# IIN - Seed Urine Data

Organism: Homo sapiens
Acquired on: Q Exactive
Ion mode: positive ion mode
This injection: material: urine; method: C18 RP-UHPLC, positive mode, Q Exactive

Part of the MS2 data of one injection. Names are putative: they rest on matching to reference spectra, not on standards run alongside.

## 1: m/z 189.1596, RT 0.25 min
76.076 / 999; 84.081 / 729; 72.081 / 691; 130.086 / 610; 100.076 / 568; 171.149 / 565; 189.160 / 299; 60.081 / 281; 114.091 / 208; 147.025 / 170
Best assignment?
Composition C9H21N2O2+; not identified further. Estimated probability 1.00.
Peak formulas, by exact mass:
- 60.081 = C3H10N+
- 72.081 = C4H10N+
- 76.076 = C3H10NO+
- 84.081 = C5H10N+
- 100.076 = C5H10NO+ loss of C4H11NO
- 114.091 = C6H12NO+ loss of C3H9NO
- 130.086 = C6H12NO2+ loss of C3H9N
- 171.149 = C9H19N2O+ loss of H2O
- 189.160 = precursor

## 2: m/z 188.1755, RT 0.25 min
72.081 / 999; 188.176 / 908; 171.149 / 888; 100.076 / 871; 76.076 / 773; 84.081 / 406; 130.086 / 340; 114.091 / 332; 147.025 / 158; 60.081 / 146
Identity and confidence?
Composition C9H22N3O+; not identified further. Estimated probability 1.00.
Candidates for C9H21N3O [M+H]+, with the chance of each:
- N1-Acetylspermidine, CC(=O)NCCCNCCCCN 27%
- N8-Acetylspermidine, CC(=O)NCCCCNCCCN 4%
- something else 69%
Peak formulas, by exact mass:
- 60.081 = C3H10N+
- 72.081 = C4H10N+
- 76.076 = C3H10NO+
- 84.081 = C5H10N+
- 100.076 = C5H10NO+ loss of C4H12N2
- 114.091 = C6H12NO+ loss of C3H10N2
- 171.149 = C9H19N2O+ loss of NH3
- 188.176 = precursor

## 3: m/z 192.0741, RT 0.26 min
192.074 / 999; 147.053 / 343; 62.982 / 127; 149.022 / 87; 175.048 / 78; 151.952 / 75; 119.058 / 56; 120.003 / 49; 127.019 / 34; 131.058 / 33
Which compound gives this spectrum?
Likely formula C7H11N3O2 ([M+Na]+, ion C7H11N3NaO2+). Estimated probability 0.97.
Candidates, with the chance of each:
- 1-Methyl-L-histidine, Cn1cnc(CC(N)C(=O)O)c1 as [M+Na]+ 17%
- 3-methylhistidine, C[n+]1c[nH]cc1CC(N)C(=O)O as [M+Na]+ 8%
- something else 75%
Peak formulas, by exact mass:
- 119.058 = C5H8N2Na+ loss of C2H3NO2
- 131.058 = C6H8N2Na+ loss of CH3NO2
- 147.053 = C6H8N2NaO+ loss of CH3NO
- 175.048 = C7H8N2NaO2+ loss of NH3
- 192.074 = precursor

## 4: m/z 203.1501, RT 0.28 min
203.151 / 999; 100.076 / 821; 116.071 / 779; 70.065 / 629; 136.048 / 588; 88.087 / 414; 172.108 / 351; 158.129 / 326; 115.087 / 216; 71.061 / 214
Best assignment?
Likely formula C8H18N4O2 ([M+H]+, ion C8H19N4O2+). Class: Carboxylic acids and derivatives. Estimated probability 0.95.
Candidates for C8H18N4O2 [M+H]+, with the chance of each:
- Symmetric dimethylarginine, CN=C(NC)NCCCC(N)C(=O)O 41%
- something else 59%
Peak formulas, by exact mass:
- 70.065 = C4H8N+
- 71.061 = C3H7N2+
- 88.087 = C3H10N3+
- 100.076 = C5H10NO+
- 115.087 = C5H11N2O+ loss of C3H8N2O
- 116.071 = C5H10NO2+ loss of C3H9N3
- 158.129 = C7H16N3O+ loss of CH3NO
- 172.108 = C7H14N3O2+ loss of CH5N
- 203.151 = precursor

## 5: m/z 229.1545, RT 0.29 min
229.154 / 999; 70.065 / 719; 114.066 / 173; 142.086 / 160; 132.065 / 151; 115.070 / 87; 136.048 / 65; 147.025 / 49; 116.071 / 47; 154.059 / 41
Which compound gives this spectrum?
Composition C11H21N2O3+; not identified further. Estimated probability 0.99.
Candidates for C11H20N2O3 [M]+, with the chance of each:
- Tmap, CC(C(=O)N1CCCC1C(=O)[O-])[N+](C)(C)C 10%
- something else 90%
Peak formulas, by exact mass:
- 70.065 = C4H8N+
- 132.065 = C5H10NO3+ loss of C6H11N
- 142.086 = C7H12NO2+ loss of C4H9NO
- 229.154 = precursor

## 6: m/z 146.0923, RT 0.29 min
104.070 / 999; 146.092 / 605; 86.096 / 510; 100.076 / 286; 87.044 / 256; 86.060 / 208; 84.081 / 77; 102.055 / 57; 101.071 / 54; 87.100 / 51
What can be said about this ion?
Likely formula C5H11N3O2 ([M+H]+, ion C5H12N3O2+). Estimated probability 0.94.
Candidates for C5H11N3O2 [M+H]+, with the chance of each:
- 4-guanidinobutanoic acid, NC(N)=NCCCC(=O)O 22%
- something else 78%
Peak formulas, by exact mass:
- 86.060 = C4H8NO+ loss of CH4N2O
- 87.044 = C4H7O2+ loss of CH5N3
- 101.071 = C4H9N2O+ loss of CH3NO
- 102.055 = C4H8NO2+ loss of CH4N2
- 104.070 = C4H10NO2+ loss of CH2N2
- 146.092 = precursor

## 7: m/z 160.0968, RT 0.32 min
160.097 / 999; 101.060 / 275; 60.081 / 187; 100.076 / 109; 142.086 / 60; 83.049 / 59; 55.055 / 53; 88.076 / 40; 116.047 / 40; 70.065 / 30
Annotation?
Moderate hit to C2:0 N-Acyl 5-aminovaleric acid, CC(=O)NCCCCC(=O)O; C7H13NO3 as [M+H]+. The formula is firmer than the structure.
Peak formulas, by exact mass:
- 55.055 = C4H7+
- 60.081 = C3H10N+
- 70.065 = C4H8N+ loss of C3H6O3
- 83.049 = C5H7O+ loss of C2H7NO2
- 88.076 = C4H10NO+ loss of C3H4O2
- 100.076 = C5H10NO+ loss of C2H4O2
- 101.060 = C5H9O2+ loss of C2H5NO
- 142.086 = C7H12NO2+ loss of H2O
- 160.097 = precursor

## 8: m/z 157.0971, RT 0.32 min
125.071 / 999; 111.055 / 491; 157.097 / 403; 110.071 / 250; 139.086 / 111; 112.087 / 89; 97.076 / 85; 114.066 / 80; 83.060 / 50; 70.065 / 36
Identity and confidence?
Likely formula C7H12N2O2 ([M+H]+, ion C7H13N2O2+). Estimated probability 0.91.
Peak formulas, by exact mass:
- 83.060 = C4H7N2+ loss of C3H6O2
- 97.076 = C5H9N2+ loss of C2H4O2
- 111.055 = C5H7N2O+ loss of C2H6O
- 125.071 = C6H9N2O+ loss of CH4O
- 139.086 = C7H11N2O+ loss of H2O
- 157.097 = precursor

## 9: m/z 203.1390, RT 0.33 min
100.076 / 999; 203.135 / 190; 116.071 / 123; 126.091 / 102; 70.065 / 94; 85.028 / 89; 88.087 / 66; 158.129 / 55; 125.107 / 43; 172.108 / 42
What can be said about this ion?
Composition C9H19N2O3+; not identified further. Estimated probability 1.00.
Peak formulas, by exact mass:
- 70.065 = C4H8N+
- 85.028 = C4H5O2+
- 100.076 = C5H10NO+
- 116.071 = C5H10NO2+ loss of C4H9NO
- 125.107 = C7H13N2+ loss of C2H6O3
- 126.091 = C7H12NO+ loss of C2H7NO2

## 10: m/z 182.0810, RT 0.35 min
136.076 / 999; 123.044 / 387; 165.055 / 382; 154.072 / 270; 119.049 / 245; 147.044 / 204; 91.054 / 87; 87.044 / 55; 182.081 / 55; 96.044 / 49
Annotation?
Composition C9H12NO3+; not identified further. Class: Carboxylic acids and derivatives. Estimated probability 1.00.
Peak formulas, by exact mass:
- 87.044 = C4H7O2+ loss of C5H5NO
- 91.054 = C7H7+ loss of C2H5NO3
- 96.044 = C5H6NO+ loss of C4H6O2
- 119.049 = C8H7O+ loss of CH5NO2
- 123.044 = C7H7O2+ loss of C2H5NO
- 136.076 = C8H10NO+ loss of CH2O2
- 147.044 = C9H7O2+ loss of H2O + NH3
- 165.055 = C9H9O3+ loss of NH3
- 182.081 = precursor

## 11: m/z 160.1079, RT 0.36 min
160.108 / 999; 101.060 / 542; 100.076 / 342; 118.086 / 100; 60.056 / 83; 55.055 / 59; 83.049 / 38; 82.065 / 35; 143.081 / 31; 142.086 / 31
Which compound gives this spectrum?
Level 3: related to the [M+H]+ ion of 4-guanidinobutanoic acid, NC(N)=NCCCC(=O)O, with +CH2 (+14.0157 Da). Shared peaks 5, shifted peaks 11. That gives C6H13N3O2 ([M+H]+). The scaffold is a hypothesis.
Peak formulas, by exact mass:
- 55.055 = C4H7+
- 82.065 = C5H8N+ loss of CH6N2O2
- 83.049 = C5H7O+ loss of CH7N3O
- 100.076 = C5H10NO+ loss of CH4N2O
- 101.060 = C5H9O2+ loss of CH5N3
- 118.086 = C5H12NO2+ loss of CH2N2
- 143.081 = C6H11N2O2+ loss of NH3
- 160.108 = precursor

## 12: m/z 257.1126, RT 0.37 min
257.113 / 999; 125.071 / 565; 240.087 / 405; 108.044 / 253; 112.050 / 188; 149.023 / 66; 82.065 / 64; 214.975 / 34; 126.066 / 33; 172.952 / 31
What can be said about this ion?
Likely formula C11H16N2O5 ([M+H]+, ion C11H17N2O5+). Estimated probability 0.80.
Candidates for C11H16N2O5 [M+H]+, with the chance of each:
- 1-(beta-Ribofuranosyl)-1,4-dihydronicotinamide, NC(=O)C1=CN(C2OC(CO)C(O)C2O)C=CC1 45%
- something else 55%
Peak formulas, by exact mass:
- 82.065 = C5H8N+
- 108.044 = C6H6NO+
- 125.071 = C6H9N2O+
- 149.023 = C8H5O3+
- 240.087 = C11H14NO5+ loss of NH3
- 257.113 = precursor

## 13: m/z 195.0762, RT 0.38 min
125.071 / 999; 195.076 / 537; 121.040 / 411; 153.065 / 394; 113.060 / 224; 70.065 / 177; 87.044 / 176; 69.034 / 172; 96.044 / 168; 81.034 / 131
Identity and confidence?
Likely formula C9H10N2O3 ([M+H]+, ion C9H11N2O3+). Estimated probability 0.85.
Candidates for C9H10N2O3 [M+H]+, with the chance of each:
- 4-Aminohippuric acid, Nc1ccc(C(=O)NCC(=O)O)cc1 14%
- something else 86%
Peak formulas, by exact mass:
- 69.034 = C4H5O+
- 70.065 = C4H8N+
- 81.034 = C5H5O+
- 87.044 = C4H7O2+
- 96.044 = C5H6NO+ loss of C4H5NO2
- 113.060 = C6H9O2+ loss of C3H2N2O
- 121.040 = C6H5N2O+ loss of C3H6O2
- 125.071 = C6H9N2O+ loss of C3H2O2
- 153.065 = C7H9N2O2+ loss of C2H2O
- 195.076 = precursor

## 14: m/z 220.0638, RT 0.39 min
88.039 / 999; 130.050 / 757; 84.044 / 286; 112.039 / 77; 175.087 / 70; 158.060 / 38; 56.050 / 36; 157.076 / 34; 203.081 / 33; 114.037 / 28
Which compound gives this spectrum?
Likely formula C8H13NO4S ([M+H]+, ion C8H14NO4S+). Class: Carboxylic acids and derivatives. Estimated probability 0.99.
Candidates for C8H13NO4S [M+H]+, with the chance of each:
- N-acetyl-S-(1Z)-propenyl-cysteine-sulfoxide, CC=CS(=O)CC(NC(C)=O)C(=O)O 19%
- something else 81%
Peak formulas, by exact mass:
- 84.044 = C4H6NO+
- 88.039 = C3H6NO2+
- 112.039 = C5H6NO2+
- 130.050 = C5H8NO3+ loss of C3H6OS

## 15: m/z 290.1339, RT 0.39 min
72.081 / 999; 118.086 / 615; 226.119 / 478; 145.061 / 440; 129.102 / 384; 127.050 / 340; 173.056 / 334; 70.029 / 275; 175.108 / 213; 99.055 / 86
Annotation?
Likely formula C11H19N3O6 ([M+H]+, ion C11H20N3O6+). Estimated probability 1.00.
Candidates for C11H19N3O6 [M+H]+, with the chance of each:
- Asp-Gly-Val, CC(C)C(NC(=O)CNC(=O)C(N)CC(=O)O)C(=O)O 14%
- CC(C)C(NC(=O)CNC(=O)CC(N)C(=O)O)C(=O)O (in silico) 4%
- something else 82%
Peak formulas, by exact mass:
- 70.029 = C3H4NO+
- 72.081 = C4H10N+
- 99.055 = C4H7N2O+
- 118.086 = C5H12NO2+
- 127.050 = C5H7N2O2+
- 129.102 = C6H13N2O+
- 145.061 = C5H9N2O3+
- 173.056 = C6H9N2O4+
- 175.108 = C7H15N2O3+
- 226.119 = C10H16N3O3+ loss of CH2O2 + H2O

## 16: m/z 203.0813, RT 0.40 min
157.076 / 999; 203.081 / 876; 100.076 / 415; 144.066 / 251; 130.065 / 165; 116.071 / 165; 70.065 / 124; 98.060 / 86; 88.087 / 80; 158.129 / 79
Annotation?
Composition C11H11N2O2+; not identified further. Estimated probability 0.99.
Peak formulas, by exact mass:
- 98.060 = C5H8NO+
- 130.065 = C9H8N+ loss of C2H3NO2
- 157.076 = C10H9N2+ loss of CH2O2
- 203.081 = precursor

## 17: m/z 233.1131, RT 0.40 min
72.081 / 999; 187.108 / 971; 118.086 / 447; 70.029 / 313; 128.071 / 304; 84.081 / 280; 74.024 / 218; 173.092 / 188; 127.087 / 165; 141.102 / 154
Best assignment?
Likely formula C9H16N2O5 ([M+H]+, ion C9H17N2O5+). Estimated probability 0.96.
Candidates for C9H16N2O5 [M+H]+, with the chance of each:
- CC(C)C(NC(=O)CC(N)C(=O)O)C(=O)O 46%
- Aspartyl-Valine, CC(C)C(NC(=O)C(N)CC(=O)O)C(=O)O 17%
- something else 37%
Peak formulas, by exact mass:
- 70.029 = C3H4NO+
- 72.081 = C4H10N+
- 74.024 = C2H4NO2+
- 84.081 = C5H10N+
- 118.086 = C5H12NO2+
- 127.087 = C6H11N2O+
- 128.071 = C6H10NO2+
- 141.102 = C7H13N2O+ loss of C2H4O4
- 173.092 = C7H13N2O3+ loss of C2H4O2
- 187.108 = C8H15N2O3+ loss of CH2O2

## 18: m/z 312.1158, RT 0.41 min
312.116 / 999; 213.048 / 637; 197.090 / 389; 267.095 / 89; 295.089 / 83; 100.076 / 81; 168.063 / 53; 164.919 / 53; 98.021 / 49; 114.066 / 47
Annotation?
Likely formula C11H19N3O6 ([M+Na]+, ion C11H19N3NaO6+). Estimated probability 0.97.
Peak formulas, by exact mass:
- 98.021 = C2H5NNaO2+
- 100.076 = C5H10NO+
- 114.066 = C4H8N3O+
- 168.063 = C6H11NNaO3+
- 197.090 = C7H14N2NaO3+
- 213.048 = C6H10N2NaO5+ loss of C5H9NO
- 267.095 = C10H16N2NaO5+ loss of CH3NO
- 295.089 = C11H16N2NaO6+ loss of NH3
- 312.116 = precursor

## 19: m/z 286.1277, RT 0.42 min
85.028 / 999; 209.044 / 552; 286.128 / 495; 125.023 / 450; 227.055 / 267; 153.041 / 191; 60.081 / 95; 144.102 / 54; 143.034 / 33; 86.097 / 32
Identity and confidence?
Composition C13H20NO6+; not identified further. Estimated probability 0.99.
Peak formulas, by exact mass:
- 60.081 = C3H10N+
- 85.028 = C4H5O2+
- 125.023 = C6H5O3+
- 144.102 = C7H14NO2+
- 209.044 = C10H9O5+ loss of C3H11NO
- 227.055 = C10H11O6+ loss of C3H9N
- 286.128 = precursor

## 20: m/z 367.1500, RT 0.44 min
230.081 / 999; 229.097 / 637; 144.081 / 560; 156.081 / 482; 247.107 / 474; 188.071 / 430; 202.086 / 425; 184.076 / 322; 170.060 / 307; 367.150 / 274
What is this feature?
C17H23N2O7+ fits the precursor and fragments; [M+H]+ of C17H22N2O7. Structure not assigned.
Peak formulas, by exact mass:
- 144.081 = C10H10N+
- 156.081 = C11H10N+
- 170.060 = C11H8NO+
- 184.076 = C12H10NO+
- 188.071 = C11H10NO2+
- 202.086 = C12H12NO2+
- 229.097 = C13H13N2O2+
- 230.081 = C13H12NO3+
- 247.107 = C13H15N2O3+
- 367.150 = precursor
